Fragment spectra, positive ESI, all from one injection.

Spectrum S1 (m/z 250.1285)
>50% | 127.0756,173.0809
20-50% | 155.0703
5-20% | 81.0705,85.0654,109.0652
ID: Likely formula C10H16O6 ([M+NH4]+, ion C10H20NO6+). Likely class: Carboxylic acids and derivatives. Elutes at 232 s.
Annotated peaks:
  m/z 81.0705 C6H9+
  m/z 85.0654 C5H9O+
  m/z 109.0652 C7H9O+
  m/z 127.0756 C7H11O2+
  m/z 155.0703 C8H11O3+ loss of C2H9NO3
  m/z 173.0809 C8H13O4+ loss of C2H7NO2
Possible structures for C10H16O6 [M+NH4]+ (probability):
  4-acetyloxyoctanedioic acid, CC(=O)OC(CCCC(=O)O)CCC(=O)O (10%)
  other (90%)

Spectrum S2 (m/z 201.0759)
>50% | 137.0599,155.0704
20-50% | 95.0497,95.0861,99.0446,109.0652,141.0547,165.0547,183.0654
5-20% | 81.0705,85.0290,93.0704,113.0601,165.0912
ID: Ion formula C9H13O5+; adduct and structure open. Elutes at 112 s.
Annotated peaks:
  m/z 81.0705 C6H9+
  m/z 85.0290 C4H5O2+
  m/z 93.0704 C7H9+
  m/z 95.0497 C6H7O+
  m/z 95.0861 C7H11+
  m/z 99.0446 C5H7O2+
  m/z 109.0652 C7H9O+ loss of C2H4O4
  m/z 113.0601 C6H9O2+ loss of C3H4O3
  m/z 137.0599 C8H9O2+ loss of CH2O2 + H2O
  m/z 141.0547 C7H9O3+ loss of C2H4O2
  m/z 155.0704 C8H11O3+ loss of CH2O2
  m/z 165.0547 C9H9O3+ loss of 2 H2O
  m/z 183.0654 C9H11O4+ loss of H2O

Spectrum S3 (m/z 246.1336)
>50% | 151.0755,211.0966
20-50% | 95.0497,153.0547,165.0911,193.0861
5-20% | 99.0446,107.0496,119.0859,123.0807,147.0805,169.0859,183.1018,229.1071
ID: Likely formula C11H16O5 ([M+NH4]+, ion C11H20NO5+). Elutes at 167 s.
Annotated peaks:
  m/z 95.0497 C6H7O+
  m/z 99.0446 C5H7O2+
  m/z 107.0496 C7H7O+
  m/z 119.0859 C9H11+
  m/z 147.0805 C10H11O+ loss of CH9NO4
  m/z 151.0755 C9H11O2+ loss of C2H9NO3
  m/z 153.0547 C8H9O3+ loss of C3H11NO2
  m/z 165.0911 C10H13O2+ loss of CH7NO3
  m/z 169.0859 C9H13O3+ loss of C2H7NO2
  m/z 183.1018 C10H15O3+ loss of CH5NO2
  m/z 193.0861 C11H13O3+ loss of 2 H2O + NH3
  m/z 211.0966 C11H15O4+ loss of H2O + NH3
  m/z 229.1071 C11H17O5+ loss of NH3
Possible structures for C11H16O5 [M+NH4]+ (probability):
  4,7,10-trioxoundecanoic acid, CC(=O)CCC(=O)CCC(=O)CCC(=O)O (33%)
  other (67%)

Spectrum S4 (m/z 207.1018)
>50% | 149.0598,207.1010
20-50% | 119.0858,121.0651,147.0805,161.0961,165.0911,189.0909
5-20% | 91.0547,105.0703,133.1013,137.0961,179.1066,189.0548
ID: Ion formula C12H15O3+; adduct and structure open. Elutes at 227 s.
Annotated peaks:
  m/z 91.0547 C7H7+
  m/z 105.0703 C8H9+
  m/z 119.0858 C9H11+ loss of C3H4O3
  m/z 121.0651 C8H9O+ loss of C4H6O2
  m/z 133.1013 C10H13+ loss of C2H2O3
  m/z 137.0961 C9H13O+ loss of C3H2O2
  m/z 147.0805 C10H11O+ loss of C2H4O2
  m/z 149.0598 C9H9O2+ loss of C3H6O
  m/z 161.0961 C11H13O+ loss of CH2O2
  m/z 165.0911 C10H13O2+ loss of C2H2O
  m/z 179.1066 C11H15O2+ loss of CO
  m/z 189.0909 C12H13O2+ loss of H2O
  m/z 207.1010 precursor

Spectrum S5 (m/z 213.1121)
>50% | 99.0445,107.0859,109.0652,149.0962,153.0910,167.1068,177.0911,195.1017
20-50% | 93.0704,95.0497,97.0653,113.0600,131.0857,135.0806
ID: Unassigned. Elutes at 229 s.

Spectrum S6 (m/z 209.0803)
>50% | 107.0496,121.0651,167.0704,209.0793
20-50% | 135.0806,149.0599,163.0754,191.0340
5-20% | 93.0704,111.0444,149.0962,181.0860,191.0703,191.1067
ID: No annotation. Elutes at 194 s.

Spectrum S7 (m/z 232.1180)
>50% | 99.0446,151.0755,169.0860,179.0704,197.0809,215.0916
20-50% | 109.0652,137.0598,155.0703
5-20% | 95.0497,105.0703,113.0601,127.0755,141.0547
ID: Likely formula C10H14O5 ([M+NH4]+, ion C10H18NO5+). Elutes at 50 s.
Annotated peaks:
  m/z 95.0497 C6H7O+
  m/z 99.0446 C5H7O2+
  m/z 105.0703 C8H9+
  m/z 109.0652 C7H9O+
  m/z 113.0601 C6H9O2+
  m/z 127.0755 C7H11O2+
  m/z 137.0598 C8H9O2+ loss of C2H9NO3
  m/z 141.0547 C7H9O3+ loss of C3H9NO2
  m/z 151.0755 C9H11O2+ loss of CH7NO3
  m/z 155.0703 C8H11O3+ loss of C2H7NO2
  m/z 169.0860 C9H13O3+ loss of CH5NO2
  m/z 179.0704 C10H11O3+ loss of 2 H2O + NH3
  m/z 197.0809 C10H13O4+ loss of H2O + NH3
  m/z 215.0916 C10H15O5+ loss of NH3

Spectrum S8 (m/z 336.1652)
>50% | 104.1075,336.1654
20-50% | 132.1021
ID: The ion is best explained as C14H26NO8+. Elutes at 53 s.

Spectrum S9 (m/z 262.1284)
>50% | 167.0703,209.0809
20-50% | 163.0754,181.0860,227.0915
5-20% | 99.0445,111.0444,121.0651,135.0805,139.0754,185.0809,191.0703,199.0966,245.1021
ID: Likely formula C11H16O6 ([M+NH4]+, ion C11H20NO6+). Elutes at 189 s.
Annotated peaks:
  m/z 99.0445 C5H7O2+
  m/z 111.0444 C6H7O2+
  m/z 121.0651 C8H9O+
  m/z 139.0754 C8H11O2+
  m/z 163.0754 C10H11O2+ loss of CH9NO4
  m/z 167.0703 C9H11O3+ loss of C2H9NO3
  m/z 181.0860 C10H13O3+ loss of CH7NO3
  m/z 185.0809 C9H13O4+ loss of C2H7NO2
  m/z 191.0703 C11H11O3+ loss of H9NO3
  m/z 199.0966 C10H15O4+ loss of CH5NO2
  m/z 209.0809 C11H13O4+ loss of 2 H2O + NH3
  m/z 227.0915 C11H15O5+ loss of H2O + NH3
  m/z 245.1021 C11H17O6+ loss of NH3

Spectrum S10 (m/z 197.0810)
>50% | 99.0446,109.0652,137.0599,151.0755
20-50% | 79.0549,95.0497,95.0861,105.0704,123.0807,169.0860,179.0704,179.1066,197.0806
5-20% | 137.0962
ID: Ion formula C10H13O4+; adduct and structure open. Elutes at 177 s.
Annotated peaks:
  m/z 79.0549 C6H7+
  m/z 95.0497 C6H7O+
  m/z 95.0861 C7H11+
  m/z 99.0446 C5H7O2+ loss of C5H6O2
  m/z 105.0704 C8H9+ loss of C2H4O4
  m/z 109.0652 C7H9O+ loss of C3H4O3
  m/z 137.0599 C8H9O2+ loss of C2H4O2
  m/z 151.0755 C9H11O2+ loss of CH2O2
  m/z 169.0860 C9H13O3+ loss of CO
  m/z 179.0704 C10H11O3+ loss of H2O
  m/z 197.0806 precursor

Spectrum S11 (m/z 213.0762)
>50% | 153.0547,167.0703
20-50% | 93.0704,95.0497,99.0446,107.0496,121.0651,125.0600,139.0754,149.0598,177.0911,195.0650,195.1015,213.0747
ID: Ion formula C10H13O5+; adduct and structure open. Elutes at 118 s.
Annotated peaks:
  m/z 93.0704 C7H9+
  m/z 95.0497 C6H7O+
  m/z 99.0446 C5H7O2+
  m/z 107.0496 C7H7O+
  m/z 121.0651 C8H9O+ loss of C2H4O4
  m/z 125.0600 C7H9O2+ loss of C3H4O3
  m/z 139.0754 C8H11O2+ loss of C2H2O3
  m/z 149.0598 C9H9O2+ loss of CH2O2 + H2O
  m/z 153.0547 C8H9O3+ loss of C2H4O2
  m/z 167.0703 C9H11O3+ loss of CH2O2
  m/z 195.0650 C10H11O4+ loss of H2O
  m/z 213.0747 precursor

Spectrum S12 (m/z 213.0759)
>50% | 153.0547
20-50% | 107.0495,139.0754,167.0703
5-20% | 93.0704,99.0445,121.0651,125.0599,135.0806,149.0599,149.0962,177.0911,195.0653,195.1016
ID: Ion formula C10H13O5+; adduct and structure open. Elutes at 151 s.
Annotated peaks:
  m/z 93.0704 C7H9+
  m/z 99.0445 C5H7O2+
  m/z 107.0495 C7H7O+
  m/z 121.0651 C8H9O+ loss of C2H4O4
  m/z 125.0599 C7H9O2+ loss of C3H4O3
  m/z 139.0754 C8H11O2+ loss of C2H2O3
  m/z 149.0599 C9H9O2+ loss of CH2O2 + H2O
  m/z 153.0547 C8H9O3+ loss of C2H4O2
  m/z 167.0703 C9H11O3+ loss of CH2O2
  m/z 195.0653 C10H11O4+ loss of H2O

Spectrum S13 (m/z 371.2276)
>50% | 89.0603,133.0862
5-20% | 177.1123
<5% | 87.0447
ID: Ion formula C16H35O9+; adduct and structure open. Likely class: Organooxygen compounds. Elutes at 213 s.
Annotated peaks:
  m/z 87.0447 C4H7O2+
  m/z 89.0603 C4H9O2+
  m/z 133.0862 C6H13O3+
  m/z 177.1123 C8H17O4+

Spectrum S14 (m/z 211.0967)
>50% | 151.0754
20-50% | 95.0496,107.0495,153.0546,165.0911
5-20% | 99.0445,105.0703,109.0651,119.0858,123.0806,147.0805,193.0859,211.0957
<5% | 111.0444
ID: Ion formula C11H15O4+; adduct and structure open. Elutes at 192 s.
Annotated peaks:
  m/z 95.0496 C6H7O+
  m/z 99.0445 C5H7O2+
  m/z 105.0703 C8H9+
  m/z 107.0495 C7H7O+
  m/z 109.0651 C7H9O+
  m/z 111.0444 C6H7O2+
  m/z 119.0858 C9H11+ loss of C2H4O4
  m/z 147.0805 C10H11O+ loss of CH2O2 + H2O
  m/z 151.0754 C9H11O2+ loss of C2H4O2
  m/z 153.0546 C8H9O3+ loss of C3H6O
  m/z 165.0911 C10H13O2+ loss of CH2O2
  m/z 193.0859 C11H13O3+ loss of H2O
  m/z 211.0957 precursor

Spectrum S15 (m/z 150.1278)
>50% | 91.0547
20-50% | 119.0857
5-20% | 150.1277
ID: Ion formula C10H16N+; adduct and structure open. Likely class: Benzene and substituted derivatives. Elutes at 195 s.
Annotated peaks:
  m/z 91.0547 C7H7+ loss of C3H9N
  m/z 119.0857 C9H11+ loss of CH5N
  m/z 150.1277 precursor

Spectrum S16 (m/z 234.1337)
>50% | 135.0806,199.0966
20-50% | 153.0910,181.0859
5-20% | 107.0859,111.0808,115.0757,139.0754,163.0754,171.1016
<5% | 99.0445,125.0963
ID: Ion formula C10H20NO5+; adduct and structure open. Elutes at 223 s.
Annotated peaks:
  m/z 99.0445 C5H7O2+
  m/z 107.0859 C8H11+
  m/z 111.0808 C7H11O+
  m/z 115.0757 C6H11O2+
  m/z 125.0963 C8H13O+
  m/z 139.0754 C8H11O2+ loss of C2H9NO3
  m/z 153.0910 C9H13O2+ loss of CH7NO3
  m/z 163.0754 C10H11O2+ loss of H9NO3
  m/z 171.1016 C9H15O3+ loss of CH5NO2
  m/z 181.0859 C10H13O3+ loss of 2 H2O + NH3
  m/z 199.0966 C10H15O4+ loss of H2O + NH3

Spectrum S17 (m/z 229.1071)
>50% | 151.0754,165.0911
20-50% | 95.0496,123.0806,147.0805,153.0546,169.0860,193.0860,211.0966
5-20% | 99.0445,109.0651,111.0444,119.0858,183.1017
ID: Ion formula C11H17O5+; adduct and structure open. Elutes at 189 s.
Annotated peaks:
  m/z 95.0496 C6H7O+
  m/z 99.0445 C5H7O2+
  m/z 109.0651 C7H9O+
  m/z 111.0444 C6H7O2+
  m/z 119.0858 C9H11+
  m/z 147.0805 C10H11O+ loss of CH6O4
  m/z 151.0754 C9H11O2+ loss of C2H6O3
  m/z 153.0546 C8H9O3+ loss of C3H8O2
  m/z 165.0911 C10H13O2+ loss of CH2O2 + H2O
  m/z 169.0860 C9H13O3+ loss of C2H4O2
  m/z 183.1017 C10H15O3+ loss of CH2O2
  m/z 193.0860 C11H13O3+ loss of 2 H2O
  m/z 211.0966 C11H15O4+ loss of H2O

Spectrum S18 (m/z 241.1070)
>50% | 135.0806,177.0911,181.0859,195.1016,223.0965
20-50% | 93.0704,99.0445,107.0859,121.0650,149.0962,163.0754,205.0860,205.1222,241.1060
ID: Likely formula C12H16O5 ([M+H]+, ion C12H17O5+). Elutes at 240 s.
Annotated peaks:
  m/z 93.0704 C7H9+
  m/z 99.0445 C5H7O2+
  m/z 107.0859 C8H11+
  m/z 121.0650 C8H9O+
  m/z 149.0962 C10H13O+ loss of C2H4O4
  m/z 163.0754 C10H11O2+ loss of C2H6O3
  m/z 177.0911 C11H13O2+ loss of CH2O2 + H2O
  m/z 181.0859 C10H13O3+ loss of C2H4O2
  m/z 195.1016 C11H15O3+ loss of CH2O2
  m/z 205.0860 C12H13O3+ loss of 2 H2O
  m/z 223.0965 C12H15O4+ loss of H2O
  m/z 241.1060 precursor

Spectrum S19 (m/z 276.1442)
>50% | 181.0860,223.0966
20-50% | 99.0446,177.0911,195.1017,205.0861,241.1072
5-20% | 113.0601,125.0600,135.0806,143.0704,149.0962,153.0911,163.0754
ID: Ion formula C12H22NO6+; adduct and structure open. Elutes at 233 s.
Annotated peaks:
  m/z 99.0446 C5H7O2+
  m/z 113.0601 C6H9O2+
  m/z 125.0600 C7H9O2+
  m/z 143.0704 C7H11O3+
  m/z 149.0962 C10H13O+
  m/z 153.0911 C9H13O2+
  m/z 163.0754 C10H11O2+
  m/z 177.0911 C11H13O2+ loss of CH9NO4
  m/z 181.0860 C10H13O3+ loss of C2H9NO3
  m/z 195.1017 C11H15O3+ loss of CH7NO3
  m/z 205.0861 C12H13O3+ loss of H9NO3
  m/z 223.0966 C12H15O4+ loss of 2 H2O + NH3
  m/z 241.1072 C12H17O5+ loss of H2O + NH3

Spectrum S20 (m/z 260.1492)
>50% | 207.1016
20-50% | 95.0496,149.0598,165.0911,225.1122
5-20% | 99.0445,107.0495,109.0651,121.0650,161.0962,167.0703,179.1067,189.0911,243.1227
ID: Ion formula C12H22NO5+; adduct and structure open. Elutes at 231 s.
Annotated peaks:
  m/z 95.0496 C6H7O+
  m/z 99.0445 C5H7O2+
  m/z 107.0495 C7H7O+
  m/z 109.0651 C7H9O+
  m/z 121.0650 C8H9O+
  m/z 149.0598 C9H9O2+
  m/z 161.0962 C11H13O+ loss of CH9NO4
  m/z 165.0911 C10H13O2+ loss of C2H9NO3
  m/z 167.0703 C9H11O3+ loss of C3H11NO2
  m/z 179.1067 C11H15O2+ loss of CH7NO3
  m/z 189.0911 C12H13O2+ loss of H9NO3
  m/z 207.1016 C12H15O3+ loss of 2 H2O + NH3
  m/z 225.1122 C12H17O4+ loss of H2O + NH3
  m/z 243.1227 C12H19O5+ loss of NH3

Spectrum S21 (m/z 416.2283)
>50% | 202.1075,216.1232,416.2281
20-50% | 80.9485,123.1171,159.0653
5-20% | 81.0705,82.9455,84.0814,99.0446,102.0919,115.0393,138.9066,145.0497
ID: Likely formula C20H33NO8 ([M+H]+, ion C20H34NO8+). Elutes at 43 s.
Annotated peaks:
  m/z 81.0705 C6H9+
  m/z 84.0814 C5H10N+
  m/z 99.0446 C5H7O2+
  m/z 102.0919 C5H12NO+
  m/z 115.0393 C5H7O3+
  m/z 123.1171 C9H15+
  m/z 145.0497 C6H9O4+
  m/z 159.0653 C7H11O4+
  m/z 202.1075 C9H16NO4+
  m/z 216.1232 C10H18NO4+
  m/z 416.2281 precursor

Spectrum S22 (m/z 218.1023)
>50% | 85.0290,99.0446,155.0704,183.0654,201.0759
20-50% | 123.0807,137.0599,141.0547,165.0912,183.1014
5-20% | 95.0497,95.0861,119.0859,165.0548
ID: Likely formula C9H12O5 ([M+NH4]+, ion C9H16NO5+). Elutes at 128 s.
Annotated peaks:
  m/z 85.0290 C4H5O2+
  m/z 95.0497 C6H7O+
  m/z 95.0861 C7H11+
  m/z 99.0446 C5H7O2+
  m/z 137.0599 C8H9O2+ loss of CH7NO3
  m/z 141.0547 C7H9O3+ loss of C2H7NO2
  m/z 155.0704 C8H11O3+ loss of CH5NO2
  m/z 165.0548 C9H9O3+ loss of 2 H2O + NH3
  m/z 183.0654 C9H11O4+ loss of H2O + NH3
  m/z 201.0759 C9H13O5+ loss of NH3

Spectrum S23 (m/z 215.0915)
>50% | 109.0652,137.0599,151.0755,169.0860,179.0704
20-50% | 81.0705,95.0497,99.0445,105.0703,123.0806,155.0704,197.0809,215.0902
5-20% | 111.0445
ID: Ion formula C10H15O5+; adduct and structure open. Elutes at 76 s.
Annotated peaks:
  m/z 81.0705 C6H9+
  m/z 95.0497 C6H7O+
  m/z 99.0445 C5H7O2+
  m/z 105.0703 C8H9+
  m/z 109.0652 C7H9O+
  m/z 111.0445 C6H7O2+
  m/z 137.0599 C8H9O2+ loss of C2H6O3
  m/z 151.0755 C9H11O2+ loss of CH2O2 + H2O
  m/z 155.0704 C8H11O3+ loss of C2H4O2
  m/z 169.0860 C9H13O3+ loss of CH2O2
  m/z 179.0704 C10H11O3+ loss of 2 H2O
  m/z 197.0809 C10H13O4+ loss of H2O
  m/z 215.0902 precursor

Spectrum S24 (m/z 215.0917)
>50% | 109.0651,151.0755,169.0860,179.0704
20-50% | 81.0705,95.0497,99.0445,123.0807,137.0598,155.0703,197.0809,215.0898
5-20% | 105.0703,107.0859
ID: Likely formula C10H14O5 ([M+H]+, ion C10H15O5+). Elutes at 157 s.
Annotated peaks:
  m/z 81.0705 C6H9+
  m/z 95.0497 C6H7O+
  m/z 99.0445 C5H7O2+
  m/z 105.0703 C8H9+
  m/z 107.0859 C8H11+
  m/z 109.0651 C7H9O+
  m/z 137.0598 C8H9O2+ loss of C2H6O3
  m/z 151.0755 C9H11O2+ loss of CH2O2 + H2O
  m/z 155.0703 C8H11O3+ loss of C2H4O2
  m/z 169.0860 C9H13O3+ loss of CH2O2
  m/z 179.0704 C10H11O3+ loss of 2 H2O
  m/z 197.0809 C10H13O4+ loss of H2O
  m/z 215.0898 precursor

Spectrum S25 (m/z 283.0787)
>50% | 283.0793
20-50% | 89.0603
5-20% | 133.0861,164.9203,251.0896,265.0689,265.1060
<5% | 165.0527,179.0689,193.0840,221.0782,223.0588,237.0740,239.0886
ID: Likely formula C11H16O7 ([M+Na]+, ion C11H16NaO7+). Elutes at 48 s.
Annotated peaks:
  m/z 89.0603 C4H9O2+
  m/z 133.0861 C6H13O3+
  m/z 165.0527 C7H10NaO3+
  m/z 179.0689 C8H12NaO3+
  m/z 193.0840 C9H14NaO3+ loss of C2H2O4
  m/z 221.0782 C10H14NaO4+ loss of CH2O3
  m/z 223.0588 C9H12NaO5+ loss of C2H4O2
  m/z 237.0740 C10H14NaO5+ loss of CH2O2
  m/z 239.0886 C10H16NaO5+ loss of CO2
  m/z 265.0689 C11H14NaO6+ loss of H2O
  m/z 283.0793 precursor
Possible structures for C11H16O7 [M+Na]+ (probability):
  COC1(C)CCC2(O)C(=O)OC3C(O)COC32O1 (10%)
  other (90%)

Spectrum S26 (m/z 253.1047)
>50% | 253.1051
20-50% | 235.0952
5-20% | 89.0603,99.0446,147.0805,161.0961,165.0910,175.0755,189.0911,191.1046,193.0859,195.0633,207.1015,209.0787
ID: Likely formula C11H18O5 ([M+Na]+, ion C11H18NaO5+). Elutes at 175 s.
Annotated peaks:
  m/z 89.0603 C4H9O2+
  m/z 99.0446 C5H7O2+
  m/z 147.0805 C10H11O+
  m/z 161.0961 C11H13O+ loss of H5NaO4
  m/z 165.0910 C10H13O2+ loss of CH5NaO3
  m/z 175.0755 C11H11O2+ loss of H7NaO3
  m/z 191.1046 C10H16NaO2+ loss of CH2O3
  m/z 193.0859 C11H13O3+ loss of H5NaO2
  m/z 195.0633 C8H12NaO4+ loss of C3H6O
  m/z 209.0787 C9H14NaO4+ loss of C2H4O
  m/z 235.0952 C11H16NaO4+ loss of H2O
  m/z 253.1051 precursor

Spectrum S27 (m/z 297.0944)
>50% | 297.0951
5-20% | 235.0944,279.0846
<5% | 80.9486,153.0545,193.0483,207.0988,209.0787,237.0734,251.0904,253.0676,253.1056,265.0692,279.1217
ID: Likely formula C12H18O7 ([M+Na]+, ion C12H18NaO7+). Elutes at 49 s.
Annotated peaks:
  m/z 153.0545 C8H9O3+
  m/z 193.0483 C8H10NaO4+
  m/z 207.0988 C10H16NaO3+ loss of C2H2O4
  m/z 209.0787 C9H14NaO4+ loss of C3H4O3
  m/z 235.0944 C11H16NaO4+ loss of CH2O3
  m/z 237.0734 C10H14NaO5+ loss of C2H4O2
  m/z 251.0904 C11H16NaO5+ loss of CH2O2
  m/z 253.1056 C11H18NaO5+ loss of CO2
  m/z 265.0692 C11H14NaO6+ loss of CH4O
  m/z 279.0846 C12H16NaO6+ loss of H2O
  m/z 297.0951 precursor

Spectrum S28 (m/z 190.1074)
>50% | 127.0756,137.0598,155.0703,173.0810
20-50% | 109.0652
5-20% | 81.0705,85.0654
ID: Ion formula C8H16NO4+; adduct and structure open. Elutes at 161 s.
Annotated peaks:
  m/z 81.0705 C6H9+
  m/z 85.0654 C5H9O+
  m/z 109.0652 C7H9O+ loss of CH7NO3
  m/z 127.0756 C7H11O2+ loss of CH5NO2
  m/z 137.0598 C8H9O2+ loss of 2 H2O + NH3
  m/z 155.0703 C8H11O3+ loss of H2O + NH3
  m/z 173.0810 C8H13O4+ loss of NH3

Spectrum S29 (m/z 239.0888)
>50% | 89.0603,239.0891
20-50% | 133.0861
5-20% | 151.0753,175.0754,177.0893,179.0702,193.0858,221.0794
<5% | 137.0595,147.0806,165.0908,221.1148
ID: Likely formula C10H16O5 ([M+Na]+, ion C10H16NaO5+). Elutes at 128 s.
Annotated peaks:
  m/z 89.0603 C4H9O2+
  m/z 133.0861 C6H13O3+
  m/z 137.0595 C8H9O2+
  m/z 147.0806 C10H11O+ loss of H5NaO4
  m/z 151.0753 C9H11O2+ loss of CH5NaO3
  m/z 165.0908 C10H13O2+ loss of H3NaO3
  m/z 177.0893 C9H14NaO2+ loss of CH2O3
  m/z 179.0702 C10H11O3+ loss of H5NaO2
  m/z 221.0794 C10H14NaO4+ loss of H2O
  m/z 239.0891 precursor

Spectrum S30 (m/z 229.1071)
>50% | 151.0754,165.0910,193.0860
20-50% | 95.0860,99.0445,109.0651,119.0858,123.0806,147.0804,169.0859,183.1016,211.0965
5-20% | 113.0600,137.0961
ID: Likely formula C11H16O5 ([M+H]+, ion C11H17O5+). Elutes at 216 s.
Annotated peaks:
  m/z 95.0860 C7H11+
  m/z 99.0445 C5H7O2+
  m/z 109.0651 C7H9O+
  m/z 113.0600 C6H9O2+
  m/z 119.0858 C9H11+
  m/z 137.0961 C9H13O+ loss of C2H4O4
  m/z 147.0804 C10H11O+ loss of CH6O4
  m/z 151.0754 C9H11O2+ loss of C2H6O3
  m/z 165.0910 C10H13O2+ loss of CH2O2 + H2O
  m/z 169.0859 C9H13O3+ loss of C2H4O2
  m/z 183.1016 C10H15O3+ loss of CH2O2
  m/z 193.0860 C11H13O3+ loss of 2 H2O
  m/z 211.0965 C11H15O4+ loss of H2O

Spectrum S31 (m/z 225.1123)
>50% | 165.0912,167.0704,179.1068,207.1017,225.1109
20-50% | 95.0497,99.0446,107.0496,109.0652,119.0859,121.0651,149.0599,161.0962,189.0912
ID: No annotation. Elutes at 220 s.

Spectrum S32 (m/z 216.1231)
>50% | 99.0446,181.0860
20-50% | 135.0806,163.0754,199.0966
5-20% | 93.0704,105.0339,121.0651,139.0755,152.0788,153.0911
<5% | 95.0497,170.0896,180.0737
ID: Ion formula C10H18NO4+; adduct and structure open. Elutes at 179 s.
Annotated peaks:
  m/z 93.0704 C7H9+
  m/z 95.0497 C6H7O+
  m/z 99.0446 C5H7O2+
  m/z 105.0339 C7H5O+
  m/z 121.0651 C8H9O+ loss of C2H9NO3
  m/z 139.0755 C8H11O2+ loss of C2H7NO2
  m/z 153.0911 C9H13O2+ loss of CH5NO2
  m/z 163.0754 C10H11O2+ loss of 2 H2O + NH3
  m/z 181.0860 C10H13O3+ loss of H2O + NH3
  m/z 199.0966 C10H15O4+ loss of NH3

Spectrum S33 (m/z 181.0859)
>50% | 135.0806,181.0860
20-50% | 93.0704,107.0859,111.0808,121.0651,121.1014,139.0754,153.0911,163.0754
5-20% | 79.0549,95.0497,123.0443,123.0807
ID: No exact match. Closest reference: 3,4-dihydroxyphenylglycol, OCC(O)c1ccc(O)c(O)c1 ([M+H-H2O]+ 153.0546), shifted by +28.0313 (+C2H4). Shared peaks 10, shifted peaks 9. That gives C10H13O3+. The scaffold is a hypothesis. Elutes at 204 s.
Annotated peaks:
  m/z 79.0549 C6H7+
  m/z 93.0704 C7H9+ loss of C3H4O3
  m/z 95.0497 C6H7O+ loss of C4H6O2
  m/z 107.0859 C8H11+ loss of C2H2O3
  m/z 111.0808 C7H11O+ loss of C3H2O2
  m/z 121.0651 C8H9O+ loss of C2H4O2
  m/z 123.0443 C7H7O2+ loss of C3H6O
  m/z 139.0754 C8H11O2+ loss of C2H2O
  m/z 153.0911 C9H13O2+ loss of CO
  m/z 163.0754 C10H11O2+ loss of H2O
  m/z 181.0860 precursor

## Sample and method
Organism listed for the study: Lingulodinium
MS platform: Q Exactive
Material: sea spray aerosol (PPL extracted)
Method: positive mode
Setting: coastal pier, red tide bloom
Study: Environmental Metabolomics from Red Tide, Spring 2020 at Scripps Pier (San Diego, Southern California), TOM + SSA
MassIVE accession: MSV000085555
